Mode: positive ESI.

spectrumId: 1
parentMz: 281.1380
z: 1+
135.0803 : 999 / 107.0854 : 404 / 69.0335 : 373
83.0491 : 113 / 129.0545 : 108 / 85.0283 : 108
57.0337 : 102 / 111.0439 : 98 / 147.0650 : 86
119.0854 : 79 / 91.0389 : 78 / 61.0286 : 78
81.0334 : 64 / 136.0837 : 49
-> The ion is C15H21O5+. Confidence 1.00. RT = 5.7 min.
Ranked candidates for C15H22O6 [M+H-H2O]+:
Cc1ccc(C2OC(CO)C(O)C(C(O)CO)O2)cc1C 27%
Cc1ccc(C2OCC(O)C(C(O)C(O)CO)O2)cc1C 9%
Cc1ccc(C2OCC(O)C(C(O)C(O)CO)O2)c(C)c1 7%
none of these 57%
Assigned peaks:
147.0650 C6H11O4+
135.0803 C9H11O+
129.0545 C6H9O3+
119.0854 C9H11+
111.0439 C6H7O2+
107.0854 C8H11+
91.0389 C3H7O3+
85.0283 C4H5O2+
83.0491 C5H7O+
81.0334 C5H5O+
69.0335 C4H5O+
61.0286 C2H5O2+
57.0337 C3H5O+

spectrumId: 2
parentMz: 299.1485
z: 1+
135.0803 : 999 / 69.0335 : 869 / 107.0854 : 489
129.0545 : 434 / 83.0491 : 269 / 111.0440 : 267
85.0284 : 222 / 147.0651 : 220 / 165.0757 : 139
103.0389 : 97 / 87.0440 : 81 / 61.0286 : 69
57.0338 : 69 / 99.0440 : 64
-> Ion C15H23O6+, likely [M+H]+ of C15H22O6; structure open. Confidence 0.98. RT = 5.7 min.
Ranked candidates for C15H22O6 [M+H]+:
Cc1ccc(C2OCC(O)C(C(O)C(O)CO)O2)cc1C 14%
Cc1ccc(C2OC(CO)C(O)C(C(O)CO)O2)cc1C 11%
Cc1ccc(C2OCC(O)C(C(O)C(O)CO)O2)c(C)c1 5%
none of these 70%
Assigned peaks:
165.0757 C6H13O5+
147.0651 C6H11O4+
135.0803 C9H11O+
129.0545 C6H9O3+
111.0440 C6H7O2+
107.0854 C8H11+
103.0389 C4H7O3+
99.0440 C5H7O2+
87.0440 C4H7O2+
85.0284 C4H5O2+
83.0491 C5H7O+
69.0335 C4H5O+
61.0286 C2H5O2+
57.0338 C3H5O+

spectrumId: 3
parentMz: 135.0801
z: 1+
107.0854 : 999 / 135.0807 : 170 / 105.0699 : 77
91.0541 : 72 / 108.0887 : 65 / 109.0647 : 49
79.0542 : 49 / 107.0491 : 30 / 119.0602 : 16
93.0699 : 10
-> The ion is C9H11O+. Class: Benzene and substituted derivatives. Confidence 1.00. May be an in-source fragment of scan 1. RT = 5.7 min.
Assigned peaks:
135.0807 C9H11O+ (precursor)
109.0647 C7H9O+
107.0854 C8H11+
105.0699 C8H9+
91.0541 C7H7+
79.0542 C6H7+

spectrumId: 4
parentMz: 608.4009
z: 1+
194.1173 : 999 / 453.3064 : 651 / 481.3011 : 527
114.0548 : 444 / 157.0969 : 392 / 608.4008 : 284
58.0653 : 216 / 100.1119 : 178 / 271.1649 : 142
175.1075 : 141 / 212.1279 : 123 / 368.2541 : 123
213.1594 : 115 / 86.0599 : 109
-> Ion C31H54N5O7+, likely [M+H]+ of C31H53N5O7; structure open. Class: Peptidomimetics. Confidence 1.00. RT = 5.7 min.
Ranked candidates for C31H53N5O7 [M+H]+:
CCC(C)C1NC(=O)C2CCCN2C(=O)C(C(C)CC)OC(=O)CCNC(=O)C(C)N(C)C(=O)C(C(C)CC)N(C)C1=O 7%
CCC(C)C1N=C(O)C2CCCN2C(=O)C(CC(C)C)OC(=O)CCN=C(O)C(C)N(C)C(=O)C(C(C)CC)N(C)C1=O 6%
none of these 87%
Assigned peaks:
608.4008 C31H54N5O7+ (precursor)
481.3011 C24H41N4O6+
453.3064 C23H41N4O5+
368.2541 C19H34N3O4+
271.1649 C13H23N2O4+
213.1594 C11H21N2O2+
212.1279 C11H18NO3+
194.1173 C11H16NO2+
175.1075 C7H15N2O3+
157.0969 C7H13N2O2+
114.0548 C5H8NO2+
100.1119 C6H14N+
86.0599 C4H8NO+
58.0653 C3H8N+

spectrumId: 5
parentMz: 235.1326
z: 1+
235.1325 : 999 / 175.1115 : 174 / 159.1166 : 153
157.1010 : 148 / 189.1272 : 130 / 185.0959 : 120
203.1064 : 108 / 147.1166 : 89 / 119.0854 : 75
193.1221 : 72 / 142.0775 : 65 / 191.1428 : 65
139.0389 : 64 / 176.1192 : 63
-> The ion is C14H19O3+. Class: Pyrans. Confidence 1.00. RT = 5.7 min.
Assigned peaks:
235.1325 C14H19O3+ (precursor)
203.1064 C13H15O2+
193.1221 C12H17O2+
191.1428 C13H19O+
189.1272 C13H17O+
185.0959 C13H13O+
176.1192 C12H16O+•
175.1115 C12H15O+
159.1166 C12H15+
157.1010 C12H13+
147.1166 C11H15+
142.0775 C11H10+•
139.0389 C7H7O3+
119.0854 C9H11+

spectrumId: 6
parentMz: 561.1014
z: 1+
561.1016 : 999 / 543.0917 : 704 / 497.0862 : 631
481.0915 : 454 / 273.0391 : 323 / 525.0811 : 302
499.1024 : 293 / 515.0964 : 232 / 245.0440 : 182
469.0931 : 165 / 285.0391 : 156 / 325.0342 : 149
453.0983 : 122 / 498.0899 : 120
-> Ion C29H21O12+, likely [M+H]+ of C29H20O12; structure open. Confidence 0.98. RT = 5.8 min.
Ranked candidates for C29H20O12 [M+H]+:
Alternarlactone B, COc1cc(O)c2c(c1)C1=CC(=O)C3(O)Oc4c(O)cc5oc(=O)c6c(O)cc(OC)cc6c5c4C3C1(C)OC2=O 13%
Verrulactone E, COc1cc(O)c2c(c1)C1=CC(=O)C3(O)c4c(OC)cc(O)c5c(=O)oc6cc(O)c(O)c(c6c45)C3C1(C)OC2=O 10%
none of these 77%
Assigned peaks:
561.1016 C29H21O12+ (precursor)
543.0917 C29H19O11+
525.0811 C29H17O10+
515.0964 C28H19O10+
499.1024 C28H19O9+
497.0862 C28H17O9+
481.0915 C28H17O8+
325.0342 C17H9O7+
285.0391 C15H9O6+
273.0391 C14H9O6+
245.0440 C13H9O5+

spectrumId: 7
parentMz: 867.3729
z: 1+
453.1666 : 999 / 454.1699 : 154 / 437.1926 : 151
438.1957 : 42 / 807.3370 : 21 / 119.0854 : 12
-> Unassigned. RT = 5.8 min

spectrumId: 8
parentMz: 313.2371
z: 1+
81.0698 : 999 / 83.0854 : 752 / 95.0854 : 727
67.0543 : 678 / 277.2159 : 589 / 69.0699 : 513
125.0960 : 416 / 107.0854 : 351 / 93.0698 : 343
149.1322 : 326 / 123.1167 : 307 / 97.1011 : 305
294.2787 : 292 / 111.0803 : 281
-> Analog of FA 18:2;O; mass difference +15.9949, +O. (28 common, 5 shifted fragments) Formula C18H32O4, [M+H]+. The formula is firmer than the structure. RT = 5.8 min.
Assigned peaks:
277.2159 C18H29O2+
149.1322 C11H17+
125.0960 C8H13O+
123.1167 C9H15+
111.0803 C7H11O+
107.0854 C8H11+
97.1011 C7H13+
95.0854 C7H11+
93.0698 C7H9+
83.0854 C6H11+
81.0698 C6H9+
69.0699 C5H9+
67.0543 C5H7+

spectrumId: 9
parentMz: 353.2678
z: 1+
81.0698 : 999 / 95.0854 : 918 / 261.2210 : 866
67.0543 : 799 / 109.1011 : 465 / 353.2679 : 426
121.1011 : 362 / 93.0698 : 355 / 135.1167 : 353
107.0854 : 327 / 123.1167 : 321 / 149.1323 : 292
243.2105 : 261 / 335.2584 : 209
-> [M+H]+ of MG 18:3, C21H36O4. Confidence 0.93. RT = 5.8 min.
Assigned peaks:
353.2679 C21H37O4+ (precursor)
335.2584 C21H35O3+
261.2210 C18H29O+
243.2105 C18H27+
149.1323 C11H17+
135.1167 C10H15+
123.1167 C9H15+
121.1011 C9H13+
109.1011 C8H13+
107.0854 C8H11+
95.0854 C7H11+
93.0698 C7H9+
81.0698 C6H9+
67.0543 C5H7+

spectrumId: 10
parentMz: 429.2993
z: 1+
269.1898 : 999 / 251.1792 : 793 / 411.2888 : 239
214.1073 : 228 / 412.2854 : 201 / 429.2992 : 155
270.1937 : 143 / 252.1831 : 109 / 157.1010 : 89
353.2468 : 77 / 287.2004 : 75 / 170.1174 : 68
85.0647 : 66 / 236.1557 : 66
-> The ion is C27H41O4+. Class: Steroids and steroid derivatives. Confidence 0.99. RT = 5.9 min.
Assigned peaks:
429.2992 C27H41O4+ (precursor)
411.2888 C27H39O3+
353.2468 C24H33O2+
287.2004 C19H27O2+
269.1898 C19H25O+
251.1792 C19H23+
157.1010 C12H13+
85.0647 C5H9O+

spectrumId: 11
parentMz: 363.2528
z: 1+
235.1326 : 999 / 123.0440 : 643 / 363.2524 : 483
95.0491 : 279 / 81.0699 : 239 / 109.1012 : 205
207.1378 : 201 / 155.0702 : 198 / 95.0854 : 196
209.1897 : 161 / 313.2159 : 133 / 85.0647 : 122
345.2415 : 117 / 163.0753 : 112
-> The ion is C22H35O4+. Class: Prenol lipids. Confidence 1.00. RT = 5.9 min.
Assigned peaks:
363.2524 C22H35O4+ (precursor)
345.2415 C22H33O3+
313.2159 C21H29O2+
235.1326 C14H19O3+
209.1897 C14H25O+
207.1378 C13H19O2+
163.0753 C10H11O2+
155.0702 C8H11O3+
123.0440 C7H7O2+
109.1012 C8H13+
95.0854 C7H11+
95.0491 C6H7O+
85.0647 C5H9O+
81.0699 C6H9+

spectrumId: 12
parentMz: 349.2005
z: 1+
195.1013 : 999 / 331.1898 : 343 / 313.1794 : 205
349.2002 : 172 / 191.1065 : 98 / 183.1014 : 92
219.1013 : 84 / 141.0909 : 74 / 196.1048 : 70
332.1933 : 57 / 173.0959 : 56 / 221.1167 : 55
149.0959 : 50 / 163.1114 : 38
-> The ion is C20H29O5+. Confidence 1.00. RT = 5.9 min.
Assigned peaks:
349.2002 C20H29O5+ (precursor)
331.1898 C20H27O4+
313.1794 C20H25O3+
221.1167 C13H17O3+
219.1013 C13H15O3+
195.1013 C11H15O3+
191.1065 C12H15O2+
183.1014 C10H15O3+
173.0959 C12H13O+
149.0959 C10H13O+
141.0909 C8H13O2+

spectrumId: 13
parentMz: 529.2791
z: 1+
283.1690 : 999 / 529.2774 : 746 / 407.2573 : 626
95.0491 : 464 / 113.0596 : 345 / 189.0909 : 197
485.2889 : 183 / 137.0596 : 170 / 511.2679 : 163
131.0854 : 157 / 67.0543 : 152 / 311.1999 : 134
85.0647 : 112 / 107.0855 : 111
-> The ion is C30H41O8+. Class: Steroids and steroid derivatives. Confidence 0.97. RT = 6.0 min.
Assigned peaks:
529.2774 C30H41O8+ (precursor)
511.2679 C30H39O7+
485.2889 C29H41O6+
407.2573 C27H35O3+
311.1999 C21H27O2+
283.1690 C19H23O2+
189.0909 C12H13O2+
137.0596 C8H9O2+
131.0854 C10H11+
113.0596 C6H9O2+
107.0855 C8H11+
95.0491 C6H7O+
85.0647 C5H9O+
67.0543 C5H7+

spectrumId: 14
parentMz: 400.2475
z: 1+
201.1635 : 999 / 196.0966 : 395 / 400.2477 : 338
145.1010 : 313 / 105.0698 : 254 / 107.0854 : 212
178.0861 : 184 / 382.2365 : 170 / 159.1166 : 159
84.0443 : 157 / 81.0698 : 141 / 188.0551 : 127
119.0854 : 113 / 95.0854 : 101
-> Level 3: C24H33NO4 | [M+H]+ | Altersetin or isomer | C1=CC(C=CC=CC)C(C)(C(O)=C2C(=O)C(C(C)O)N=C2O)C2CCC(C)CC12 Ambiguous: CC=CC=CC1C=CC2CC(C)CCC2C1(C)C(=O)c1c(O)[nH]c(C(C)O)c1O fits too. (Organoheterocyclic compounds > Pyrrolines). RT = 6.0 min.
Assigned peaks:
400.2477 C24H34NO4+ (precursor)
382.2365 C24H32NO3+
201.1635 C15H21+
196.0966 C10H14NO3+
178.0861 C10H12NO2+
159.1166 C12H15+
145.1010 C11H13+
119.0854 C9H11+
107.0854 C8H11+
105.0698 C8H9+
95.0854 C7H11+
84.0443 C4H6NO+
81.0698 C6H9+

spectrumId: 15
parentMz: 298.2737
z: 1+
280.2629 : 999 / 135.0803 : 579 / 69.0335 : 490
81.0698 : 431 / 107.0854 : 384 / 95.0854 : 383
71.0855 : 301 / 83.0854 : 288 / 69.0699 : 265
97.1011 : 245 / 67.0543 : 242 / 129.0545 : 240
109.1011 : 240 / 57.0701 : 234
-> Ion C18H36NO2+, likely [M+H]+ of C18H35NO2; structure open. Confidence 0.79. RT = 6.0 min.
Assigned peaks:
280.2629 C18H34NO+
135.0803 C9H11O+
109.1011 C8H13+
107.0854 C8H11+
97.1011 C7H13+
95.0854 C7H11+
83.0854 C6H11+
81.0698 C6H9+
71.0855 C5H11+
69.0699 C5H9+
69.0335 C4H5O+
67.0543 C5H7+
57.0701 C4H9+

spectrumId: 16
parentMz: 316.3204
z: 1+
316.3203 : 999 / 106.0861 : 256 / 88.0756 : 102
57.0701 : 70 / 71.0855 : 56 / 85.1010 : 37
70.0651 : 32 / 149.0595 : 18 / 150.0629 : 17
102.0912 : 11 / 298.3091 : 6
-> The ion is C19H42NO2+. Confidence 1.00. RT = 6.0 min.
Assigned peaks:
316.3203 C19H42NO2+ (precursor)
85.1010 C6H13+
71.0855 C5H11+
57.0701 C4H9+

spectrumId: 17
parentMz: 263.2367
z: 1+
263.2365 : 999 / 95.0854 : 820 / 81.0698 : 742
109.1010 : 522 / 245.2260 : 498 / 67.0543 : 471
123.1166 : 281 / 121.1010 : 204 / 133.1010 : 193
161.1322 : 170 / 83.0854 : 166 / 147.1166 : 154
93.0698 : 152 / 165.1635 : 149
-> The ion is C18H31O+. Class: Fatty Acyls. Confidence 1.00. RT = 6.0 min.
Assigned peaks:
263.2365 C18H31O+ (precursor)
245.2260 C18H29+
165.1635 C12H21+
161.1322 C12H17+
147.1166 C11H15+
133.1010 C10H13+
123.1166 C9H15+
121.1010 C9H13+
109.1010 C8H13+
95.0854 C7H11+
93.0698 C7H9+
83.0854 C6H11+
81.0698 C6H9+
67.0543 C5H7+

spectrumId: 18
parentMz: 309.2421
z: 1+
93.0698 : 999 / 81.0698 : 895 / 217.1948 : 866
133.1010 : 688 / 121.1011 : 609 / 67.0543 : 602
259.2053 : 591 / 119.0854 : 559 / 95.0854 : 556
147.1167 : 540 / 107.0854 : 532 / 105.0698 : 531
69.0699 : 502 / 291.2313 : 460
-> The ion is C19H33O3+. Confidence 1.00. RT = 6.1 min.
Assigned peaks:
291.2313 C19H31O2+
259.2053 C18H27O+
217.1948 C16H25+
147.1167 C11H15+
133.1010 C10H13+
121.1011 C9H13+
119.0854 C9H11+
107.0854 C8H11+
105.0698 C8H9+
95.0854 C7H11+
93.0698 C7H9+
81.0698 C6H9+
69.0699 C5H9+
67.0543 C5H7+

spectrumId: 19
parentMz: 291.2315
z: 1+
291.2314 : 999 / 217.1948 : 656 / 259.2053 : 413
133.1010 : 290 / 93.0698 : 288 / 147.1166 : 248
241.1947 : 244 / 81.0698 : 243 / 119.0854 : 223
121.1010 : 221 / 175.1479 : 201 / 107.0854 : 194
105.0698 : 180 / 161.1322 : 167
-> The ion is C19H31O2+. Confidence 1.00. RT = 6.1 min.
Assigned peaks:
291.2314 C19H31O2+ (precursor)
259.2053 C18H27O+
241.1947 C18H25+
217.1948 C16H25+
175.1479 C13H19+
161.1322 C12H17+
147.1166 C11H15+
133.1010 C10H13+
121.1010 C9H13+
119.0854 C9H11+
107.0854 C8H11+
105.0698 C8H9+
93.0698 C7H9+
81.0698 C6H9+

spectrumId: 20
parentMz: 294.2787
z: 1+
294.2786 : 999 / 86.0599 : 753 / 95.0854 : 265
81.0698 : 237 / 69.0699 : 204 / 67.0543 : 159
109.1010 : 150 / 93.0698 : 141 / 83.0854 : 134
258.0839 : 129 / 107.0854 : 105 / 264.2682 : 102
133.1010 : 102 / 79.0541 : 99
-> The ion is C19H36NO+. Confidence 0.99. RT = 6.1 min.
Assigned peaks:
294.2786 C19H36NO+ (precursor)
264.2682 C18H34N+
133.1010 C10H13+
109.1010 C8H13+
107.0854 C8H11+
95.0854 C7H11+
93.0698 C7H9+
86.0599 C4H8NO+
83.0854 C6H11+
81.0698 C6H9+
79.0541 C6H7+
69.0699 C5H9+
67.0543 C5H7+

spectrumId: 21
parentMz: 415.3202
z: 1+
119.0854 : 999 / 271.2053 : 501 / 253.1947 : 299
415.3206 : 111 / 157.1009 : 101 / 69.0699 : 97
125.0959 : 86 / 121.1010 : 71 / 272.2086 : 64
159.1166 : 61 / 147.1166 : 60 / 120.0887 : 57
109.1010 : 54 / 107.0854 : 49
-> C27H42O3, [M+H]+: diosgenin or an isomer (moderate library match). CC1CCC2(OC1)OC1CC3C4CC=C5CC(O)CCC5(C)C4CCC3(C)C1C2C. Belongs to Lipids and lipid-like molecules / Prenol lipids. RT = 6.1 min.
Assigned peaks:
415.3206 C27H43O3+ (precursor)
271.2053 C19H27O+
253.1947 C19H25+
159.1166 C12H15+
157.1009 C12H13+
147.1166 C11H15+
121.1010 C9H13+
119.0854 C9H11+
109.1010 C8H13+
107.0854 C8H11+

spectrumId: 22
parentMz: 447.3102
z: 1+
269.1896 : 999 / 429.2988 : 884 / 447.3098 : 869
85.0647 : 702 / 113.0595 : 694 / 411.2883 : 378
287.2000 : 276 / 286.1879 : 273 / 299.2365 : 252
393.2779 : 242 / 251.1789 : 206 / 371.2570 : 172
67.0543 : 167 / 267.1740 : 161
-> The ion is C27H43O5+. Class: Steroids and steroid derivatives. Confidence 1.00. RT = 6.1 min.
Assigned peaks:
447.3098 C27H43O5+ (precursor)
429.2988 C27H41O4+
411.2883 C27H39O3+
393.2779 C27H37O2+
371.2570 C24H35O3+
299.2365 C21H31O+
287.2000 C19H27O2+
269.1896 C19H25O+
113.0595 C6H9O2+
85.0647 C5H9O+
67.0543 C5H7+

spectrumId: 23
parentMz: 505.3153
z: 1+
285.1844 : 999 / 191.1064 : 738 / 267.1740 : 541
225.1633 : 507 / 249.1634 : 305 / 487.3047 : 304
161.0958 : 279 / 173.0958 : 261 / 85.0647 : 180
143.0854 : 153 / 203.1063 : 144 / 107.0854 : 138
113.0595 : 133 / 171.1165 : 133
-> Ion C29H45O7+, likely [M+H]+ of C29H44O7; structure open. Confidence 0.90. RT = 6.1 min.
Assigned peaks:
487.3047 C29H43O6+
285.1844 C19H25O2+
267.1740 C19H23O+
249.1634 C19H21+
225.1633 C17H21+
203.1063 C13H15O2+
191.1064 C12H15O2+
173.0958 C12H13O+
171.1165 C13H15+
161.0958 C11H13O+
143.0854 C11H11+
113.0595 C6H9O2+
107.0854 C8H11+
85.0647 C5H9O+

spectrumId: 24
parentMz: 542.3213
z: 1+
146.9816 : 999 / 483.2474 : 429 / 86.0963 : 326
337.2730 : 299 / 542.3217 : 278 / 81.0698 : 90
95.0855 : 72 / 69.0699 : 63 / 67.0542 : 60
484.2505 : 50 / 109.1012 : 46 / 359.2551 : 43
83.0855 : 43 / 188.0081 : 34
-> Ion C26H50NNaO7P+, likely [M+Na]+ of C26H50NO7P; structure open. Class: Glycerophospholipids. Confidence 0.97. RT = 6.2 min.
Assigned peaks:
542.3217 C26H50NNaO7P+ (precursor)
483.2474 C23H41NaO7P+
359.2551 C21H36NaO3+
337.2730 C21H37O3+
146.9816 C2H5NaO4P+
109.1012 C8H13+
95.0855 C7H11+
86.0963 C5H12N+
83.0855 C6H11+
81.0698 C6H9+
69.0699 C5H9+
67.0542 C5H7+

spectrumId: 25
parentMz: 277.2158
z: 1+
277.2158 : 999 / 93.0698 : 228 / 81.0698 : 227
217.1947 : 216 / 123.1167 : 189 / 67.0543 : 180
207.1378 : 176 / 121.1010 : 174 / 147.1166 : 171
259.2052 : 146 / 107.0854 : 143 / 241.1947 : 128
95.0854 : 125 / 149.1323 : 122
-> The ion is C18H29O2+. Class: Fatty Acyls. Possibly formed in the source. Confidence 1.00. RT = 6.2 min.
Assigned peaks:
277.2158 C18H29O2+ (precursor)
259.2052 C18H27O+
241.1947 C18H25+
217.1947 C16H25+
207.1378 C13H19O2+
149.1323 C11H17+
147.1166 C11H15+
123.1167 C9H15+
121.1010 C9H13+
107.0854 C8H11+
95.0854 C7H11+
93.0698 C7H9+
81.0698 C6H9+
67.0543 C5H7+

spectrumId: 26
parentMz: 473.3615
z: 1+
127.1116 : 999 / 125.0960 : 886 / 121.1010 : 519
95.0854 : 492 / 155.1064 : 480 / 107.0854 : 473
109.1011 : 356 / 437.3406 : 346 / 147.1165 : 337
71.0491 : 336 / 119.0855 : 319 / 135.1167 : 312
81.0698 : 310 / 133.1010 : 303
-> The ion is C30H49O4+. Confidence 1.00. RT = 6.2 min.
Assigned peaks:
437.3406 C30H45O2+
155.1064 C9H15O2+
147.1165 C11H15+
135.1167 C10H15+
133.1010 C10H13+
127.1116 C8H15O+
125.0960 C8H13O+
121.1010 C9H13+
119.0855 C9H11+
109.1011 C8H13+
107.0854 C8H11+
95.0854 C7H11+
81.0698 C6H9+
71.0491 C4H7O+

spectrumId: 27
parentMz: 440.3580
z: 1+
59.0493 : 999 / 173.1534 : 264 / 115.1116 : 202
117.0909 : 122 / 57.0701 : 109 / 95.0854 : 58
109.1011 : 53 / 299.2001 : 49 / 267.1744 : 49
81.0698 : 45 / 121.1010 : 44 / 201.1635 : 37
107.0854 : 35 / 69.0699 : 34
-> Ion C22H50NO7+, likely [M+NH4]+ of C22H46O7; structure open. Class: Organooxygen compounds. Confidence 0.94. RT = 6.2 min.
Ranked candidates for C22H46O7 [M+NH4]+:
CCCCOCC(C)OCC(C)OCC(C)OCC(C)OCC(C)OCC(C)O 44%
CCCCOC(C)COC(C)COC(C)COC(C)COC(C)COC(C)CO 14%
CC(C)COC(C)COC(C)COC(C)COC(C)COC(C)COC(C)CO 5%
none of these 37%
Assigned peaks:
173.1534 C10H21O2+
121.1010 C9H13+
117.0909 C6H13O2+
115.1116 C7H15O+
109.1011 C8H13+
95.0854 C7H11+
81.0698 C6H9+
59.0493 C3H7O+
57.0701 C4H9+

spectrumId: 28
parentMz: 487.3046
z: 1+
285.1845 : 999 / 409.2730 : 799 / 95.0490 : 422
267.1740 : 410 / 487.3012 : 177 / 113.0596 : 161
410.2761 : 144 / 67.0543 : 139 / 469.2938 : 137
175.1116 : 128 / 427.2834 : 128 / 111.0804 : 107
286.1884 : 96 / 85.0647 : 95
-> The ion is C29H43O6+. Confidence 1.00. RT = 6.2 min.
Assigned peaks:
487.3012 C29H43O6+ (precursor)
469.2938 C29H41O5+
427.2834 C27H39O4+
409.2730 C27H37O3+
285.1845 C19H25O2+
267.1740 C19H23O+
175.1116 C12H15O+
113.0596 C6H9O2+
111.0804 C7H11O+
95.0490 C6H7O+
85.0647 C5H9O+
67.0543 C5H7+

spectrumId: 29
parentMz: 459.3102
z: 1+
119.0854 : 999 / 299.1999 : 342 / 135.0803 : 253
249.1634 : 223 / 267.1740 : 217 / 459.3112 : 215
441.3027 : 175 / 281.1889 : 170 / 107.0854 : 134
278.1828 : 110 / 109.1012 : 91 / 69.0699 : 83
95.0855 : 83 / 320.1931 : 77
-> Ion formula probably C28H43O5+. Confidence 0.89. RT = 6.2 min.
Assigned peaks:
459.3112 C28H43O5+ (precursor)
299.1999 C20H27O2+
281.1889 C20H25O+
267.1740 C19H23O+
249.1634 C19H21+
135.0803 C9H11O+
119.0854 C9H11+
109.1012 C8H13+
107.0854 C8H11+
95.0855 C7H11+
69.0699 C5H9+

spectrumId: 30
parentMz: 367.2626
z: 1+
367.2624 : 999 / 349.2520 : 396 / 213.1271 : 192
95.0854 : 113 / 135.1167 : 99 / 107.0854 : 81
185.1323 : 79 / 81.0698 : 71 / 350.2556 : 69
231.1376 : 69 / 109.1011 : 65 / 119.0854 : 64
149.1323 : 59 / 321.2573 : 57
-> The ion is C25H35O2+. Class: Prenol lipids. Confidence 1.00. RT = 6.3 min.
Assigned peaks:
367.2624 C25H35O2+ (precursor)
349.2520 C25H33O+
321.2573 C24H33+
231.1376 C15H19O2+
213.1271 C15H17O+
185.1323 C14H17+
149.1323 C11H17+
135.1167 C10H15+
119.0854 C9H11+
109.1011 C8H13+
107.0854 C8H11+
95.0854 C7H11+
81.0698 C6H9+

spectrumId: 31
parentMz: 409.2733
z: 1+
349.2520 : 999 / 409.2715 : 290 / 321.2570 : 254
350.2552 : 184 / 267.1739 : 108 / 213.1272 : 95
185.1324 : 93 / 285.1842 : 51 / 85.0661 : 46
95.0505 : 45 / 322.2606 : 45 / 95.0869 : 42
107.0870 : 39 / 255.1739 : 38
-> The ion is C27H37O3+. Confidence 0.96. RT = 6.3 min.
Assigned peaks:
409.2715 C27H37O3+ (precursor)
349.2520 C25H33O+
321.2570 C24H33+
285.1842 C19H25O2+
267.1739 C19H23O+
213.1272 C15H17O+
185.1324 C14H17+

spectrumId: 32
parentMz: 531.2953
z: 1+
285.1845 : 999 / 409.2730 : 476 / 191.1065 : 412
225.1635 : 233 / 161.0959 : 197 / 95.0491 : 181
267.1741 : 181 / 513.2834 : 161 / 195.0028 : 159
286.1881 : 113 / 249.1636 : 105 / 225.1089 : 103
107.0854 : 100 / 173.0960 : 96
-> The ion is C30H43O8+. Confidence 0.98. RT = 6.3 min.
Assigned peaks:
513.2834 C30H41O7+
409.2730 C27H37O3+
285.1845 C19H25O2+
267.1741 C19H23O+
249.1636 C19H21+
225.1635 C17H21+
191.1065 C12H15O2+
173.0960 C12H13O+
161.0959 C11H13O+
107.0854 C8H11+
95.0491 C6H7O+

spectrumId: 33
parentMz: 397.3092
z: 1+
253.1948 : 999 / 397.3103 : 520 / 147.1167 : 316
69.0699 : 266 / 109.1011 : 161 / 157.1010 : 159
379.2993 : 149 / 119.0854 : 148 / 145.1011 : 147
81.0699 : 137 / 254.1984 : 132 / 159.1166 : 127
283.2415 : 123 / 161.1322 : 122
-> The ion is C27H41O2+. Confidence 1.00. RT = 6.3 min.
Assigned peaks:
397.3103 C27H41O2+ (precursor)
379.2993 C27H39O+
283.2415 C21H31+
253.1948 C19H25+
161.1322 C12H17+
159.1166 C12H15+
157.1010 C12H13+
147.1167 C11H15+
145.1011 C11H13+
119.0854 C9H11+
109.1011 C8H13+
81.0699 C6H9+
69.0699 C5H9+

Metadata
Source: Alternaria
MS platform: Q Exactive
Sample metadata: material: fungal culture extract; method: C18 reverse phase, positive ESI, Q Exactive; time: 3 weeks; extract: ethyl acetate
Project: Chemical and Genetic Fungal Diversity
Tags: LCMS, ALTERNARIA
Accession: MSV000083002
